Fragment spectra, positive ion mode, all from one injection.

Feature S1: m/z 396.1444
165.0549   100 C9H9O3+, 166.0583   4, 189.0785   12 C11H11NO2+•, 190.0863   6 C11H12NO2+, 214.0864   16 C13H12NO2+, 232.0971   91 C13H14NO3+, 233.1008   6
What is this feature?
The ion is C22H22NO6+. (p = 0.98). RT = 4.3 min

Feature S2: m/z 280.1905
67.0546   7 C5H7+, 69.0339   6 C4H5O+, 69.0703   15 C5H9+, 81.0701   4 C6H9+, 85.0650   14 C5H9O+, 109.0650   93 C7H9O+, 109.1013   41 C8H13+, 111.1169   5 C8H15+, 112.0394   100 C5H6NO2+, 124.0758   7 C7H10NO+, 126.0915   6 C7H12NO+, 137.0963   7 C9H13O+, 138.1279   4 C9H16N+, 154.1229   8 C9H16NO+, 166.1229   14 C10H16NO+, 280.1905   26 C16H26NO3+ (precursor)
Identity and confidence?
Ion formula probably C16H26NO3+. (p = 0.54). RT = 4.3 min

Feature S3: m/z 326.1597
59.0497   4 C3H7O+, 61.0289   6 C2H5O2+, 69.0339   15 C4H5O+, 85.0285   100 C4H5O2+, 91.0179   22, 91.0391   5 C3H7O3+, 91.0543   11 C7H7+, 97.0284   22 C5H5O2+, 99.0440   5 C5H7O2+, 103.0544   5 C8H7+, 109.0287   6 C6H5O2+, 119.0493   6 C8H7O+, 127.0392   27 C6H7O3+, 145.0495   42 C6H9O4+, 147.0445   5 C9H7O2+, 147.0806   61 C10H11O+, 148.0842   5, 163.0387   5 C9H7O3+
Which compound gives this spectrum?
C16H24NO6+; most likely C16H20O6 as [M+NH4]+. No structure assigned. (p = 0.99). RT = 4.0 min.
Structure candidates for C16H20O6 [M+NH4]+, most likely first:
4,6,8-Decatriynyl beta-glucopyranoside, CC#CC#CC#CCCCOC1OC(CO)C(O)C(O)C1O (0.46)
none of these (0.54)

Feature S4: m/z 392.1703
71.0861   5, 129.0706   4 C10H9+, 137.0599   100 C8H9O2+, 149.0236   30, 157.0651   7 C11H9O+, 174.0679   8, 175.0757   11 C11H11O2+, 189.0908   19 C12H13O2+, 233.0813   24 C13H13O4+, 311.1273   11 C19H19O4+, 329.1380   11 C19H21O5+, 334.1086   4, 357.1349   6 C20H21O6+
What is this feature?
C20H22O7, [M+NH4]+: Nortrachelogenin or an isomer (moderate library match). COc1cc(CC2COC(=O)C2(O)Cc2ccc(O)c(OC)c2)ccc1O. RT = 4.1 min

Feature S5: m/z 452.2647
93.0700   7 C7H9+, 95.0856   11 C7H11+, 119.0860   7 C9H11+, 137.0598   95 C8H9O2+, 138.0632   8, 163.0755   51 C10H11O2+, 167.0704   99 C9H11O3+, 173.1324   8 C13H17+, 175.1485   10 C13H19+, 181.0861   7 C10H13O3+, 187.1484   11 C14H19+, 193.0861   100 C11H13O3+, 199.1489   7 C15H19+, 207.1019   13 C12H15O3+, 217.1230   24 C14H17O2+, 225.1653   7, 371.1862   31 C22H27O5+, 435.3263   77
Annotation?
C24H38NO7+; most likely C24H34O7 as [M+NH4]+. No structure assigned. (p = 0.98). RT = 4.2 min

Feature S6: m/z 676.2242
75.0444   28 C3H7O2+, 83.0496   15 C5H7O+, 85.0286   50 C4H5O2+, 85.0650   33 C5H9O+, 87.0442   100 C4H7O2+, 99.0441   11 C5H7O2+, 111.0441   25 C6H7O2+, 115.0753   10 C6H11O2+, 129.0549   30 C6H9O3+, 143.0706   24 C7H11O3+, 335.0547   57 C19H11O6+, 353.0659   20 C19H13O7+
Annotation?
C32H38NO15+; most likely C32H34O15 as [M+NH4]+. No structure assigned. (p = 0.97). RT = 4.3 min

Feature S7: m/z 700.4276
95.0856   19 C7H11+, 111.0442   6 C6H7O2+, 113.0962   100 C7H13O+, 114.1027   8, 123.0804   7 C8H11O+, 141.0914   7 C8H13O2+, 149.0961   11 C10H13O+, 151.1122   5 C10H15O+, 163.1119   6 C11H15O+, 167.1069   18 C10H15O2+, 171.1172   6 C13H15+, 185.1173   6 C10H17O3+, 317.2111   5 C20H29O3+, 335.2219   5 C20H31O4+, 449.3060   9, 467.3169   12, 485.3273   17, 503.3376   8 C30H47O6+
Best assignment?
C36H62NO12+; most likely C36H58O12 as [M+NH4]+. No structure assigned. (p = 0.99). RT = 3.9 min

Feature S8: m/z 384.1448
59.0497   17 C3H7O+, 149.0600   58 C9H9O2+, 163.0754   23 C10H11O2+, 165.0547   8 C9H9O3+, 176.0703   10 C10H10NO2+, 188.0703   9 C11H10NO2+, 190.0863   9 C11H12NO2+, 204.0660   7 C11H10NO3+, 263.0701   8 C17H11O3+, 281.0809   15 C17H13O4+, 291.0649   12 C18H11O4+, 293.0796   12, 309.0760   22 C18H13O5+, 321.0759   13 C19H13O5+, 334.1074   10 C20H16NO4+, 352.1186   100 C20H18NO5+, 353.1208   9, 384.1436   54 C21H22NO6+ (precursor)
What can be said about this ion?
C21H22NO6+; most likely C21H21NO6 as [M+H]+. No structure assigned. (p = 0.99). RT = 3.8 min.
Structure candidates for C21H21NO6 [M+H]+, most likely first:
COC1OC(C2c3cc4c(cc3CCN2C)OCO4)c2ccc3c(c21)OCO3 (0.11)
COC1OC2(Cc3ccc4c(c31)OCO4)c1cc3c(cc1CCN2C)OCO3 (0.09)
Rhoeadine, COC1OC2c3cc4c(cc3CCN(C)C2c2ccc3c(c21)OCO3)OCO4 (0.07)
none of these (0.73)

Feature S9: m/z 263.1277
129.0700   5 C10H9+, 131.0858   12 C10H11+, 143.0859   4 C11H11+, 145.1016   5 C11H13+, 161.0598   4 C10H9O2+, 171.1169   18 C13H15+, 175.0755   45 C11H11O2+, 189.1276   16 C13H17O+, 199.1120   14 C14H15O+, 203.0704   100 C12H11O3+, 204.0742   7, 217.1226   41 C14H17O2+, 218.1253   4, 227.1072   7 C15H15O2+, 245.1173   56 C15H17O3+, 246.1212   6, 263.1276   22 C15H19O4+ (precursor)
What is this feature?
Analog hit: 2-(hydroxymethyl)-3-(3-oxo-5-propan-2-yl-4,5,6,7-tetrahydro-1H-2-benzofuran-4-yl)prop-2-enoic acid | CC(C)C1CCC2=C(C(=O)OC2)C1C=C(CO)C(=O)O | [M+H]+ | delta -18.0106 | -H2O. That gives C15H19O4+. Reads as water lost: an anhydro form, or an in-source dehydration ion of the same compound. The formula is firmer than the structure. RT = 4.3 min

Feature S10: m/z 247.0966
159.0443   2 C10H7O2+, 175.0391   49 C10H7O3+, 176.0424   2, 187.0392   4 C11H7O3+, 201.0547   3 C12H9O3+, 229.0862   10 C14H13O3+, 247.0966   100 C14H15O4+ (precursor)
What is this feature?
C14H15O4+; most likely C14H14O4 as [M+H]+. No structure assigned. (p = 0.99). RT = 4.1 min.
Structure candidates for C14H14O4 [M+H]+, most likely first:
CC1(C)Oc2ccc3ccc(=O)oc3c2CC1O (0.28)
columbianetin, CC(C)(O)C1Cc2c(ccc3ccc(=O)oc23)O1 (0.14)
CC1(CO)CCc2c(ccc3ccc(=O)oc23)O1 (0.11)
CC(CO)C1Cc2c(ccc3ccc(=O)oc23)O1 (in silico) (0.08)
CC1(C)OC1Cc1c(O)ccc2ccc(=O)oc12 (0.03)
none of these (0.36)

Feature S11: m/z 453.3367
95.0856   30 C7H11+, 107.0857   21 C8H11+, 109.1013   18 C8H13+, 119.0858   17 C9H11+, 121.1013   20 C9H13+, 133.1013   16 C10H13+, 135.1167   14 C10H15+, 147.1173   16 C11H15+, 159.1172   20 C12H15+, 161.1326   16 C12H17+, 171.1172   14 C13H15+, 173.1325   21 C13H17+, 175.1484   16 C13H19+, 185.1330   24 C14H17+, 187.1483   23 C14H19+, 435.3264   100 C30H43O2+, 436.3293   22, 453.3366   80 C30H45O3+ (precursor)
Identity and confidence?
The ion is C30H45O3+. (p = 1.00). RT = 4.2 min

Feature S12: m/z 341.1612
240.1133   6 C14H14N3O+, 268.1083   5 C15H14N3O2+, 296.1390   100 C17H18N3O2+, 297.1420   11, 324.1343   62 C18H18N3O3+, 325.1375   7, 341.1612   8 C18H21N4O3+ (precursor)
What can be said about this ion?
Ion formula probably C18H21N4O3+. (p = 0.63). RT = 4.2 min.
Structure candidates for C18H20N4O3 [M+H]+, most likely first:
aurantiomide C, CC(C)C=C1NC(=O)C(CCC(N)=O)n2c1nc1ccccc1c2=O (0.36)
none of these (0.64)

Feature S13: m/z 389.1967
84.9600   5, 133.0650   4 C9H9O+, 137.0599   76 C8H9O2+, 161.0600   6 C10H9O2+, 163.0756   17 C10H11O2+, 167.0705   100 C9H11O3+, 168.0741   5, 175.0757   5 C11H11O2+, 177.0912   4 C11H13O2+, 193.0862   75 C11H13O3+, 207.1020   9 C12H15O3+, 217.1226   12 C14H17O2+, 389.1963   4 C22H29O6+ (precursor)
What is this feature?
The ion is C22H29O6+. (p = 1.00). RT = 4.2 min

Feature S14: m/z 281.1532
107.0492   100 C7H7O+, 108.0526   4, 121.0648   6 C8H9O+, 133.0649   56 C9H9O+, 145.0649   5 C10H9O+, 147.0806   33 C10H11O+, 161.0963   16 C11H13O+, 187.1119   35 C13H15O+, 281.1537   7 C19H21O2+ (precursor)
Best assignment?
The ion is C19H21O2+. (p = 0.98). RT = 4.0 min

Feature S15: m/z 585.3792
73.0287   72 C3H5O2+, 95.0858   16 C7H11+, 107.0859   15 C8H11+, 109.1014   14 C8H13+, 115.0389   13 C5H7O3+, 121.1013   12 C9H13+, 145.1014   15 C11H13+, 159.1171   15 C12H15+, 161.1326   16 C12H17+, 171.1171   13 C13H15+, 173.1325   19 C13H17+, 185.1329   19 C14H17+, 187.1482   18 C14H19+, 420.3005   13, 435.3261   100 C30H43O2+, 436.3300   14, 453.3362   25 C30H45O3+, 585.3799   32 C35H53O7+ (precursor)
Identity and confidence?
The ion is C35H53O7+. (p = 0.97). RT = 4.2 min

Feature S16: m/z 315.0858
79.0544   35 C6H7+, 95.0491   6 C6H7O+, 105.0338   6 C7H5O+, 107.0492   51 C7H7O+, 121.0651   9 C8H9O+, 145.0284   6 C9H5O2+, 149.0597   7 C9H9O2+, 177.0548   30 C10H9O3+, 178.0582   7, 193.0498   17 C10H9O4+, 225.0914   12 C15H13O2+, 233.0439   7 C12H9O5+, 269.0806   39 C16H13O4+, 287.0909   42 C16H15O5+, 297.0755   100 C17H13O5+, 298.0790   10, 300.0630   7, 315.0858   43 C17H15O6+ (precursor)
Annotation?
The ion is C17H15O6+. (p = 1.00). RT = 4.1 min

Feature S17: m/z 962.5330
69.0339   14 C4H5O+, 73.0287   16 C3H5O2+, 85.0286   100 C4H5O2+, 95.0856   21 C7H11+, 97.0285   44 C5H5O2+, 109.1013   13 C8H13+, 115.0391   11 C5H7O3+, 127.0390   42 C6H7O3+, 145.0497   55 C6H9O4+, 145.1012   11 C11H13+, 171.1170   10 C13H15+, 173.1327   11 C13H17+, 185.1328   10 C14H17+, 187.1482   13 C14H19+, 435.3262   99 C30H43O2+, 436.3300   18, 453.3365   69 C30H45O3+, 454.3404   13
Which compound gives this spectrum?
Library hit: CC(=CCCC(C)C1CC(O)C2(C)C3CCC4C(C)(C)C(OC5OC(COC6OCC(O)C(O)C6O)C(O)C(O)C5O)CCC45CC35CC(O)C12C)C(=O)OC1OC(CO)C(O)C(O)C1O; C47H76O19; [M+NH4]+. Stereochemistry is not determined. RT = 4.2 min

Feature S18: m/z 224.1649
62.0189   7, 67.0547   9 C5H7+, 69.0703   17 C5H9+, 70.0655   26 C4H8N+, 88.0759   31 C4H10NO+, 95.0855   5 C7H11+, 109.1013   100 C8H13+, 110.1043   4, 111.1170   6 C8H15+, 114.0551   20 C5H8NO2+, 137.0962   11 C9H13O+, 155.9748   8, 165.0551   6, 168.1385   4 C10H18NO+, 177.9563   4, 200.9720   4, 224.1647   31 C13H22NO2+ (precursor)
Best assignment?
The ion is C13H22NO2+. (p = 0.98). RT = 3.8 min

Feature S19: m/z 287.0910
107.0492   24 C7H7O+, 121.0285   100 C7H5O2+ (*C(=O)c1ccc(O)cc1), 122.0318   4, 139.0391   8 C7H7O3+ (*c1ccc(O)c(O)c1OC), 147.0442   7 C9H7O2+ coumaroyl acylium, 193.0497   21 C10H9O4+ (*C(=O)C=Cc1ccc(O)c(O)c1OC), 245.0808   32 C14H13O4+, 269.0808   4 C16H13O4+, 287.0910   36 C16H15O5+ (precursor)
What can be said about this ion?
[M+H]+ of licochalcone B (C16H14O5); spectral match. COc1c(C=CC(=O)c2ccc(O)cc2)ccc(O)c1O. RT = 4.0 min

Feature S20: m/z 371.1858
84.9598   11, 107.0492   5 C7H7O+, 131.0493   11 C9H7O+, 137.0599   61 C8H9O2+, 161.0600   8 C10H9O2+, 163.0756   61 C10H11O2+, 167.0705   67 C9H11O3+, 168.0740   4, 175.0757   7 C11H11O2+, 177.0909   13 C11H13O2+, 185.0964   9 C13H13O+, 193.0862   100 C11H13O3+, 194.0895   5, 203.1066   4 C13H15O2+, 207.1018   34 C12H15O3+, 217.1226   35 C14H17O2+, 349.0612   11, 371.1855   18 C22H27O5+ (precursor)
What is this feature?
The ion is C22H27O5+. May be an in-source fragment. (p = 1.00). RT = 4.2 min

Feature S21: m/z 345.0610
97.0648   9, 177.0553   5 C10H9O3+, 327.0499   100 C17H11O7+, 328.0526   11, 330.0374   11 C16H10O8+•, 345.0610   8 C17H13O8+ (precursor)
Best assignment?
C17H13O8+; most likely C17H12O8 as [M+H]+. No structure assigned. (p = 0.91). RT = 4.3 min

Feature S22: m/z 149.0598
79.0545   13 C6H7+, 81.0338   14 C5H5O+, 89.9399   12, 91.0543   43 C7H7+, 93.0700   77 C7H9+, 95.0492   18 C6H7O+, 99.0033   9, 103.0542   16 C8H7+, 105.9629   9, 107.0494   13 C7H7O+, 107.9505   15, 116.9662   9, 121.0649   62 C8H9O+, 122.0193   43, 125.9609   20, 130.9664   17, 131.0494   17 C9H7O+, 149.0600   100 C9H9O2+ (precursor)
Which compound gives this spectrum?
The ion is C9H9O2+. (p = 1.00). RT = 4.2 min

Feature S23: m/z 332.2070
79.0545   7 C6H7+, 85.0287   13 C4H5O2+, 91.0542   9 C7H7+, 93.0700   88 C7H9+, 95.0855   4 C7H11+, 107.0857   100 C8H11+, 108.0889   5, 127.0394   8 C6H7O3+, 135.1170   25 C10H15+, 145.0500   7 C6H9O4+, 232.0269   6, 286.0742   4, 287.0545   7, 304.0841   13
Annotation?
C16H30NO6+; most likely C16H26O6 as [M+NH4]+. No structure assigned. (p = 0.99). RT = 4.0 min.
Structure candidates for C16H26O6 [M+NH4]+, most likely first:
C=CC(C=C(C)COC1OC(CO)C(O)C(O)C1O)C(=C)C (0.06)
Carveol glucoside, C=C(C)C1CC=C(C)C(OC2OC(CO)C(O)C(O)C2O)C1 (0.04)
CC(C)=C1CC=C(COC2OC(CO)C(O)C(O)C2O)CC1 (0.04)
C=CC(=C)CCC=C(C)COC1OC(CO)C(O)C(O)C1O (0.03)
none of these (0.83)

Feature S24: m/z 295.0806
59.0609   26, 83.0130   4 C4H3O2+, 90.9767   13, 151.0392   14 C8H7O3+, 220.0373   18 C11H8O5+•, 233.0085   9, 235.0603   50 C12H11O5+, 248.0315   20 C12H8O6+•, 263.0549   100 C13H11O6+, 264.0583   8, 295.0814   76 C14H15O7+ (precursor)
Which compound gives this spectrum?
The ion is C14H15O7+. May be an in-source fragment. (p = 0.93). RT = 3.9 min

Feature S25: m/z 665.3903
69.0702   6 C5H9+, 85.0286   7 C4H5O2+, 95.0856   22 C7H11+, 107.0856   6 C8H11+, 113.0962   100 C7H13O+, 114.1022   6, 121.1014   6 C9H13+, 123.0805   10 C8H11O+, 139.1117   6 C9H15O+, 141.0911   6 C8H13O2+, 149.0963   12 C10H13O+, 163.1120   6 C11H15O+, 167.1069   16 C10H15O2+, 171.1170   6 C13H15+, 173.1327   6 C13H17+, 449.3059   7, 467.3159   7 C30H43O4+, 485.3267   7 C30H45O5+
Best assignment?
The ion is C36H57O11+. (p = 1.00). RT = 3.9 min

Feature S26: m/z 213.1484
67.0548   15 C5H7+, 72.0812   8, 81.0702   22 C6H9+, 88.0756   8, 90.9477   30, 93.0698   16 C7H9+, 95.0859   31 C7H11+, 107.0856   15 C8H11+, 121.1013   15 C9H13+, 133.1012   15 C10H13+, 141.0910   21 C8H13O2+, 149.9611   87, 155.1067   21 C9H15O2+, 157.0865   7 C8H13O3+, 167.9717   35, 172.9771   24, 195.1382   100 C12H19O2+, 213.1474   28 C12H21O3+ (precursor)
Identity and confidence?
The ion is C12H21O3+. (p = 1.00). RT = 4.0 min

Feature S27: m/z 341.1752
107.0492   68 C7H7O+, 133.0649   22 C9H9O+, 145.0650   8 C10H9O+, 147.0807   5 C10H11O+, 161.0598   8 C10H9O2+, 167.0704   100 C9H11O3+, 168.0737   5, 175.0753   6 C11H11O2+, 187.1119   25 C13H15O+, 189.0911   5 C12H13O2+, 193.0861   97 C11H13O3+, 194.0897   6, 203.1067   6 C13H15O2+, 207.1017   40 C12H15O3+, 221.1174   7 C13H17O3+, 341.1751   17 C21H25O4+ (precursor)
Best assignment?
The ion is C21H25O4+. (p = 0.99). RT = 4.1 min

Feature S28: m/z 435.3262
95.0856   24 C7H11+, 109.1011   12 C8H13+, 121.1013   11 C9H13+, 135.1168   12 C10H15+, 145.1014   21 C11H13+, 147.1171   10 C11H15+, 157.1012   12 C12H13+, 159.1173   12 C12H15+, 161.1326   10 C12H17+, 171.1174   20 C13H15+, 173.1325   12 C13H17+, 185.1326   28 C14H17+, 187.1484   20 C14H19+, 197.1328   19 C15H17+, 199.1483   11 C15H19+, 211.1488   15 C16H19+, 339.2321   11 C23H31O2+, 435.3262   100 C30H43O2+ (precursor)
Best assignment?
The ion is C30H43O2+. (p = 1.00). RT = 4.2 min

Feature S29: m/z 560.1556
151.0388   4, 153.0184   15 C7H5O4+, 199.0754   15 C13H11O2+, 231.0655   100 C13H11O4+, 232.0698   9, 355.0450   15 C18H11O8+
Which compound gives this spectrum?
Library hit: O=C1Oc2cc(O)cc(O)c2C(c2ccc(O)cc2)C1C1C(=O)Oc2cc(O)cc(O)c2C1c1ccc(O)cc1; C30H22O10; [M+NH4]+. RT = 4.1 min

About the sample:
Mass spectrometer: Q-Exactive plus
Preparation in this study: Standard mixtures injected at 5 or 25 uL on Q-Exactive Plus; MS1 resolution 17K or 35K; data-dependent MS2 TOP4 or TOP8.
Sample metadata: run type: standard; material: NIH standard mixture; method: MS1 resolution 35K, TOP4; dose: concentration level 1
Dataset: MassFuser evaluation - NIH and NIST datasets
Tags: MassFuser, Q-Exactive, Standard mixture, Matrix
